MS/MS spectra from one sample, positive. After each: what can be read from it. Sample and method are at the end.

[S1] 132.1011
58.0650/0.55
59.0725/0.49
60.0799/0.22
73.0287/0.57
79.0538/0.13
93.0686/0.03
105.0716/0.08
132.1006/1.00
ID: Ion formula C6H14NO2+; adduct and structure open. Likely class: Organonitrogen compounds. Confidence 1.00. Retention 3.0 min.
Chance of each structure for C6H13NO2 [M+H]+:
- Beta-alanine betaine, C[N+](C)(C)CCC(=O)[O-]: 45%
- none of these: 55%
Peak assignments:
- m/z 58.0650 C3H8N+ loss of C3H6O2
- m/z 60.0799 C3H10N+ loss of C3H4O2
- m/z 73.0287 C3H5O2+ loss of C3H9N
- m/z 79.0538 C6H7+ loss of 2 H2O + NH3
- m/z 132.1006 C6H14NO2+ precursor

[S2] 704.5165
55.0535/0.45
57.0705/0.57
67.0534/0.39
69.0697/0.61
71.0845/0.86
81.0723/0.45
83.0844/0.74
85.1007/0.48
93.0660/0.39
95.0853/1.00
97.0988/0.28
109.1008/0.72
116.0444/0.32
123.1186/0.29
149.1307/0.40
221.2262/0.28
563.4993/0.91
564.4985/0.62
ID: phosphatidylethanolamine; PE 33:1; C38H74NO8P; [M+H]+. Retention 3.0 min.
Peak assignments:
- m/z 55.0535 C4H7+
- m/z 57.0705 C4H9+
- m/z 67.0534 C5H7+
- m/z 69.0697 C5H9+
- m/z 71.0845 C5H11+
- m/z 83.0844 C6H11+
- m/z 85.1007 C6H13+
- m/z 95.0853 C7H11+
- m/z 109.1008 C8H13+
- m/z 149.1307 C11H17+
- m/z 221.2262 C16H29+
- m/z 563.4993 C36H67O4+
- m/z 564.4985 C35H66NO4+

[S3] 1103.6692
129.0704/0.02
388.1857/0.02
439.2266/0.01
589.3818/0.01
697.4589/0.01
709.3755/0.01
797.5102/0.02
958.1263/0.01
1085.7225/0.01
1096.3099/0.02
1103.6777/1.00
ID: Unknown. Retention 3.1 min.

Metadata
Organism: Antarctic bacteria
Mass spectrometer: Agilent QTOF
Study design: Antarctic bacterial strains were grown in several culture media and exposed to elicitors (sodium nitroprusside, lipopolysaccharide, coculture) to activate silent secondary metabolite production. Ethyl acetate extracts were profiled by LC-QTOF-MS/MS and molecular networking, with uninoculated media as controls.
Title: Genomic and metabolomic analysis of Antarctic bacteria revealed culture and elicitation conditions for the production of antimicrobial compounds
